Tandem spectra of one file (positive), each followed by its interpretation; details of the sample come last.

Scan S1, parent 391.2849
**> 70 %** 149.024 [C8H5O3+]
**30–70 %** 355.264 [C24H35O2+ (2 H2O lost)]
**10–30 %** 373.274 [C24H37O3+ (H2O lost)]
**≤ 10 %** 105.070 [C8H9+] 133.101 [C10H13+] 145.102 [C11H13+] 159.117 [C12H15+] 167.034 [C8H7O4+] 319.242 [C24H31+ (H8O4 lost)] 337.253 [C24H33O+ (3 H2O lost)]
Interpretation: Composition C24H39O4+; not identified further. RT = 4.1 min

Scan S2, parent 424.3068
**> 70 %** 371.259 [C24H35O3+ (2 H2O + NH3 lost)]
**30–70 %** 353.248 [C24H33O2+ (H9NO3 lost)]
**10–30 %** 335.238 [C24H31O+ (H11NO4 lost)] 389.269 [C24H37O4+ (H2O + NH3 lost)]
**≤ 10 %** 157.102 [C12H13+] 159.117 [C12H15+] 197.133 [C15H17+] 211.148 [C16H19+] 245.154 424.306 [precursor]
Interpretation: Composition C24H42NO5+; not identified further. Class: Steroids and steroid derivatives. RT = 4.2 min

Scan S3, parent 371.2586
**> 70 %** 353.248 [C24H33O2+ (H2O lost)] 371.258 [precursor]
**10–30 %** 145.101 [C11H13+] 157.101 [C12H13+] 159.117 [C12H15+] 197.133 [C15H17+] 211.149 [C16H19+] 225.164 [C17H21+] 252.187 [C19H24+•] 335.237 [C24H31O+ (2 H2O lost)]
Interpretation: Composition C24H35O3+; not identified further. Possibly formed in the source. RT = 4.3 min

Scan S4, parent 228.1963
**> 70 %** 95.086 [C7H11+] 175.148 [C13H19+ (2 H2O + NH3 lost)]
**30–70 %** 81.070 [C6H9+] 83.086 [C6H11+] 109.101 [C8H13+]
**10–30 %** 97.101 [C7H13+] 119.086 [C9H11+] 133.101 [C10H13+ (C3H13NO2 lost)] 185.103 193.159 [C13H21O+ (H2O + NH3 lost)]
Interpretation: Composition C13H26NO2+; not identified further. Class: Fatty Acyls. RT = 4.3 min

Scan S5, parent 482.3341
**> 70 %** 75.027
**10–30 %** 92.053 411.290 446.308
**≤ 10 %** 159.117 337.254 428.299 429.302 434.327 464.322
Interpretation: Unknown. RT = 4.3 min

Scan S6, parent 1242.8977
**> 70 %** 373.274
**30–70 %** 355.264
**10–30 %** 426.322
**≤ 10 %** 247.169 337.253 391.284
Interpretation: No annotation. RT = 4.4 min

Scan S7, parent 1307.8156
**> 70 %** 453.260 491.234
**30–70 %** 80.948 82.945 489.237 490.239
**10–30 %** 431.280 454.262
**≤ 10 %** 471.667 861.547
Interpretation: Unassigned. RT = 4.4 min

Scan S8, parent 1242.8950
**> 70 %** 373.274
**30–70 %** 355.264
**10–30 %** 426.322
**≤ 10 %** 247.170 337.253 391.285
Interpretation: Unknown. RT = 4.4 min

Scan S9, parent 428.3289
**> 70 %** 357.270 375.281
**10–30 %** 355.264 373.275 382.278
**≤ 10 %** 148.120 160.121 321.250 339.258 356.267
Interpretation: No confident match or formula. RT = 4.4 min

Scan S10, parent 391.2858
**> 70 %** 149.024 [C8H5O3+] 355.264 [C24H35O2+ (2 H2O lost)]
**30–70 %** 373.274 [C24H37O3+ (H2O lost)]
**10–30 %** 105.070 [C8H9+] 133.101 [C10H13+] 159.117 [C12H15+] 337.253 [C24H33O+ (3 H2O lost)]
**≤ 10 %** 145.102 [C11H13+] 161.133 [C12H17+] 167.035 [C8H7O4+]
Interpretation: Composition C24H39O4+; not identified further. Class: Steroids and steroid derivatives. RT = 4.8 min

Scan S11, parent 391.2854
**> 70 %** 149.024 [C8H5O3+]
**30–70 %** 309.258 [C23H33+ (CH6O4 lost)]
**10–30 %** 145.102 [C11H13+] 355.264 [C24H35O2+ (2 H2O lost)]
**≤ 10 %** 107.086 [C8H11+] 149.133 [C11H17+] 167.034 [C8H7O4+] 199.148 [C15H19+] 337.253 [C24H33O+ (3 H2O lost)] 373.274 [C24H37O3+ (H2O lost)]
Interpretation: Level 3: C24H38O4 | [M+H]+ | 12-Ketolithocholic acid or isomer | CC(CCC(=O)O)C1CCC2C3CCC4CC(O)CCC4(C)C3CC(=O)C12C. Class: Lipids and lipid-like molecules / Steroids and steroid derivatives. RT = 5.0 min

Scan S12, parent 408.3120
**> 70 %** 309.258 [C23H33+ (CH9NO4 lost)] 355.264 [C24H35O2+ (2 H2O + NH3 lost)]
**30–70 %** 145.101 [C11H13+] 373.274 [C24H37O3+ (H2O + NH3 lost)]
**10–30 %** 149.133 [C11H17+] 337.253 [C24H33O+ (H9NO3 lost)] 391.285 [C24H39O4+ (NH3 lost)]
**≤ 10 %** 201.164 [C15H21+] 215.180 [C16H23+] 319.243
Interpretation: Level 3: C24H38O4 | [M+NH4]+ | 12-Ketolithocholic acid or isomer | CC(CCC(=O)O)C1CCC2C3CCC4CC(O)CCC4(C)C3CC(=O)C12C. RT = 5.0 min

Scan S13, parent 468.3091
**> 70 %** 104.107 [C5H14NO+] 184.074 [C5H15NO4P+]
**10–30 %** 86.097 [C5H12N+] 468.309 [precursor]
**≤ 10 %** 125.000 [C2H6O4P+] 285.243 450.298 [C22H45NO6P+ (H2O lost)]
Interpretation: [M+H]+ of LPC 14:0, C22H46NO7P (rule-based lipid annotation). RT = 5.2 min

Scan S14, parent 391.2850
**> 70 %** 149.024 [C8H5O3+] 309.258 [C23H33+ (CH6O4 lost)] 327.269 [C23H35O+ (CH2O2 + H2O lost)] 355.264 [C24H35O2+ (2 H2O lost)]
**30–70 %** 161.133 [C12H17+] 215.180 [C16H23+] 337.253 [C24H33O+ (3 H2O lost)] 373.274 [C24H37O3+ (H2O lost)]
**10–30 %** 145.101 [C11H13+] 147.117 [C11H15+]
Interpretation: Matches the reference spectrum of 12-Ketolithocholic acid. Formula C24H38O4, ion [M+H]+, structure CC(CCC(=O)O)C1CCC2C3CCC4CC(O)CCC4(C)C3CC(=O)C12C. Class: Steroids and steroid derivatives. RT = 5.2 min

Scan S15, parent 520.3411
**> 70 %** 104.107 [C5H14NO+] 184.074 [C5H15NO4P+]
**10–30 %** 86.097 [C5H12N+] 520.341 [precursor]
**≤ 10 %** 125.000 [C2H6O4P+] 502.329 [C26H49NO6P+ (H2O lost)]
Interpretation: Level 3: LPC 18:2 | C26H50NO7P | [M+H]+. RT = 5.7 min

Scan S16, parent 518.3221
**> 70 %** 104.107 [C5H14NO+] 459.249 [C21H41NaO7P+ (C3H9N lost)]
**30–70 %** 86.097 [C5H12N+] 146.982 [C2H5NaO4P+] 313.274 [C19H37O3+] 518.322 [precursor]
**≤ 10 %** 85.101 [C6H13+] 95.086 [C7H11+] 210.043
Interpretation: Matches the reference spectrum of LPC 16:0: C24H50NO7P, ion [M+Na]+. Class: lysophosphatidylcholine. RT = 5.9 min

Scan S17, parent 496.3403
**> 70 %** 104.107 [C5H14NO+] 184.074 [C5H15NO4P+]
**30–70 %** 105.110 185.077 186.078
**10–30 %** 86.097 [C5H12N+] 480.336
**≤ 10 %** 87.100 106.112 125.000 [C2H6O4P+]
Interpretation: lysophosphatidylcholine; LPC 16:0; C24H50NO7P; [M+H]+. RT = 5.9 min

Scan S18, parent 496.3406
**> 70 %** 104.107 [C5H14NO+] 184.074 [C5H15NO4P+]
**10–30 %** 86.097 [C5H12N+] 496.340 [precursor]
**≤ 10 %** 125.000 [C2H6O4P+] 478.330 [C24H49NO6P+ (H2O lost)]
Interpretation: Fragments are those of a lysophosphatidylcholine. Mass fits LPC 16:0, C24H50NO7P, as [M+H]+. RT = 6.0 min

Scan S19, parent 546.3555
**> 70 %** 184.074 [C5H15NO4P+]
**30–70 %** 104.107 [C5H14NO+]
**10–30 %** 86.097 [C5H12N+] 546.357 [precursor]
**≤ 10 %** 125.000 [C2H6O4P+] 528.346 [C28H51NO6P+ (H2O lost)]
Interpretation: [M+H]+ of LPC 20:3, C28H52NO7P (rule-based lipid annotation). RT = 6.0 min

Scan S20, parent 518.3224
**> 70 %** 104.107 [C5H14NO+]
**30–70 %** 459.249 [C21H41NaO7P+ (C3H9N lost)]
**10–30 %** 86.097 [C5H12N+] 146.982 [C2H5NaO4P+] 313.274 [C19H37O3+] 518.322 [precursor]
Interpretation: LPC 16:0, C24H50NO7P, [M+Na]+ (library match). RT = 6.0 min

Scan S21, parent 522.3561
**> 70 %** 184.074 [C5H15NO4P+]
**30–70 %** 104.107 [C5H14NO+]
**10–30 %** 86.097 [C5H12N+]
**≤ 10 %** 125.000 [C2H6O4P+] 504.344 [C26H51NO6P+ (H2O lost)] 522.355 [precursor]
Interpretation: Level 3: LPC 18:1 | C26H52NO7P | [M+H]+. RT = 6.1 min

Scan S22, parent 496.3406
**> 70 %** 104.107 [C5H14NO+] 184.074 [C5H15NO4P+]
**10–30 %** 86.097 [C5H12N+] 496.341 [precursor]
**≤ 10 %** 125.000 [C2H6O4P+] 478.329 [C24H49NO6P+ (H2O lost)]
Interpretation: LPC 16:0, C24H50NO7P, [M+H]+; lysophosphatidylcholine by its class-specific fragments. RT = 6.2 min

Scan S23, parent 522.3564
**> 70 %** 104.107 [C5H14NO+] 184.074 [C5H15NO4P+]
**10–30 %** 86.097 [C5H12N+] 522.356 [precursor]
**≤ 10 %** 125.000 [C2H6O4P+] 504.345 [C26H51NO6P+ (H2O lost)]
Interpretation: LPC 18:1, C26H52NO7P, [M+H]+; lysophosphatidylcholine by its class-specific fragments. RT = 6.2 min

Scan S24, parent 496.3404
**> 70 %** 104.107 [C5H14NO+] 184.074 [C5H15NO4P+]
**10–30 %** 86.097 [C5H12N+] 496.341 [precursor]
**≤ 10 %** 125.000 [C2H6O4P+] 478.330 [C24H49NO6P+ (H2O lost)]
Interpretation: Fragments are those of a lysophosphatidylcholine. Mass fits LPC 16:0, C24H50NO7P, as [M+H]+. RT = 6.2 min

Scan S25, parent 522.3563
**> 70 %** 104.107 [C5H14NO+] 184.074 [C5H15NO4P+]
**10–30 %** 86.097 [C5H12N+] 522.356 [precursor]
**≤ 10 %** 125.000 [C2H6O4P+] 504.346 [C26H51NO6P+ (H2O lost)]
Interpretation: Fragments are those of a lysophosphatidylcholine. Mass fits LPC 18:1, C26H52NO7P, as [M+H]+. RT = 6.3 min

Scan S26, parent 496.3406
**> 70 %** 104.107 [C5H14NO+] 184.074 [C5H15NO4P+]
**10–30 %** 86.097 [C5H12N+] 496.340 [precursor]
**≤ 10 %** 125.000 [C2H6O4P+] 428.286 478.330 [C24H49NO6P+ (H2O lost)]
Interpretation: Fragments are those of a lysophosphatidylcholine. Mass fits LPC 16:0, C24H50NO7P, as [M+H]+. RT = 6.3 min

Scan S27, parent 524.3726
**> 70 %** 184.074 [C5H15NO4P+]
**10–30 %** 86.097 [C5H12N+] 104.107 [C5H14NO+]
**≤ 10 %** 125.000 [C2H6O4P+] 524.372 [precursor]
Interpretation: LPC 18:0, C26H54NO7P, [M+H]+; lysophosphatidylcholine by its class-specific fragments. Branching and the place of the chain on the backbone are not determined. RT = 6.8 min

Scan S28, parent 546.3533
**> 70 %** 104.107 [C5H14NO+]
**30–70 %** 487.280 [C23H45NaO7P+ (C3H9N lost)]
**10–30 %** 86.097 [C5H12N+] 146.982 [C2H5NaO4P+] 546.354 [precursor]
**≤ 10 %** 341.305 [C21H41O3+]
Interpretation: LPC 18:0, C26H54NO7P, [M+Na]+ (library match). RT = 6.9 min

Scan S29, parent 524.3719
**> 70 %** 104.107 [C5H14NO+] 184.074 [C5H15NO4P+]
**10–30 %** 86.097 [C5H12N+] 524.372 [precursor]
**≤ 10 %** 125.000 [C2H6O4P+] 506.361 [C26H53NO6P+ (H2O lost)]
Interpretation: LPC 18:0, C26H54NO7P, [M+H]+; lysophosphatidylcholine by its class-specific fragments. RT = 6.9 min

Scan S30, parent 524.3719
**> 70 %** 104.107 [C5H14NO+] 184.074 [C5H15NO4P+]
**10–30 %** 86.097 [C5H12N+] 524.371 [precursor]
**≤ 10 %** 125.000 [C2H6O4P+] 506.361 [C26H53NO6P+ (H2O lost)]
Interpretation: Fragments are those of a lysophosphatidylcholine. Mass fits LPC 18:0, C26H54NO7P, as [M+H]+. Branching and the place of the chain on the backbone are not determined. RT = 7.0 min

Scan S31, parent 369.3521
**> 70 %** 369.352 [precursor]
**30–70 %** 81.070 [C6H9+] 95.086 [C7H11+] 109.101 [C8H13+] 135.117 [C10H15+] 147.117 [C11H15+] 161.133 [C12H17+]
**10–30 %** 83.086 [C6H11+] 149.133 [C11H17+] 175.149 [C13H19+]
Interpretation: Composition C27H45+; not identified further. Class: Steroids and steroid derivatives. RT = 7.1 min

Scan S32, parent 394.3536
**> 70 %** 89.060 195.123 [C8H19O5+]
**30–70 %** 133.086
**10–30 %** 394.348
**≤ 10 %** 107.070 [C4H11O3+] 151.097 [C6H15O4+] 177.113
Interpretation: Ion C21H48NO5+, likely [M+NH4]+ of C21H44O5; structure open. Class: Organooxygen compounds. RT = 7.2 min.
Chance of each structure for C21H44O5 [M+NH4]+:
  2-[2-[2-(2-tridecoxyethoxy)ethoxy]ethoxy]ethanol, CCCCCCCCCCCCCOCCOCCOCCOCCO: 0.13
  2-[2-[2-(2-tridecan-7-yloxyethoxy)ethoxy]ethoxy]ethanol, CCCCCCC(CCCCCC)OCCOCCOCCOCCO: 0.06
  CCCCCCCCCCCC(C)OCCOCCOCCOCCO (in silico): 0.04
  other: 0.77

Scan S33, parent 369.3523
**> 70 %** 369.353 [precursor]
**30–70 %** 81.070 [C6H9+] 95.086 [C7H11+] 109.101 [C8H13+] 135.117 [C10H15+] 147.117 [C11H15+] 161.133 [C12H17+]
**10–30 %** 133.102 [C10H13+] 149.133 [C11H17+] 175.149 [C13H19+]
Interpretation: Composition C27H45+; not identified further. Class: Steroids and steroid derivatives. RT = 7.2 min

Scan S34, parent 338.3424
**> 70 %** 338.342 [precursor]
**30–70 %** 83.086 [C6H11+] 95.086 [C7H11+] 97.101 [C7H13+] 303.305 [C22H39+ (H2O + NH3 lost)] 321.316 [C22H41O+ (NH3 lost)]
**10–30 %** 81.070 [C6H9+] 109.101 [C8H13+] 111.117 [C8H15+] 135.117 [C10H15+]
Interpretation: Ion C22H44NO+, likely [M+H]+ of C22H43NO; structure open. Class: Fatty Acyls. RT = 7.2 min

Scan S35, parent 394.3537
**> 70 %** 89.060 195.123 [C8H19O5+]
**30–70 %** 133.086
**10–30 %** 394.348
**≤ 10 %** 90.977 107.070 [C4H11O3+] 151.097 [C6H15O4+] 177.112 377.326
Interpretation: Ion C21H48NO5+, likely [M+NH4]+ of C21H44O5; structure open. Class: Organooxygen compounds. RT = 7.3 min.
Chance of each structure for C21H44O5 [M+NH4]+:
  2-[2-[2-(2-tridecoxyethoxy)ethoxy]ethoxy]ethanol, CCCCCCCCCCCCCOCCOCCOCCOCCO: 0.13
  2-[2-[2-(2-tridecan-7-yloxyethoxy)ethoxy]ethoxy]ethanol, CCCCCCC(CCCCCC)OCCOCCOCCOCCO: 0.06
  CCCCCCCCCCCC(C)OCCOCCOCCOCCO (in silico): 0.04
  other: 0.77

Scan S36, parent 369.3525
**> 70 %** 369.352 [precursor]
**30–70 %** 81.070 [C6H9+] 95.086 [C7H11+] 109.102 [C8H13+] 135.117 [C10H15+] 147.117 [C11H15+] 161.133 [C12H17+]
**10–30 %** 121.101 [C9H13+] 149.133 [C11H17+] 175.149 [C13H19+]
Interpretation: Precursor ion composition C27H45+; no structure assigned. RT = 7.4 min

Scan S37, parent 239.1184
**> 70 %** 239.118 [precursor]
**10–30 %** 146.060 [C9H8NO+ (C6H7N lost)] 147.068 [C9H9NO+•]
**≤ 10 %** 90.977 94.065 [C6H8N+] 118.065 [C8H8N+] 160.076 [C10H10NO+ (C5H5N lost)] 198.092 [C13H12NO+ (C2H3N lost)] 211.123 [C14H15N2+ (CO lost)] 224.095 [C14H12N2O+•]
Interpretation: Composition C15H15N2O+; not identified further. RT = 7.4 min

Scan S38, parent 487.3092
**> 70 %** 197.081 [C10H13O4+]
**10–30 %** 95.086 [C7H11+]
**≤ 10 %** 81.070 [C6H9+] 107.086 [C8H11+] 109.101 [C8H13+] 121.102 [C9H13+] 123.117 [C9H15+] 181.087 [C10H13O3+] 231.103 [C14H15O3+] 237.114
Interpretation: Composition C29H43O6+; not identified further. RT = 7.4 min

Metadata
Species: Mus musculus
Acquired on: Q Exactive
Material: feces
Title: IHCair BSH mouse fecal QE
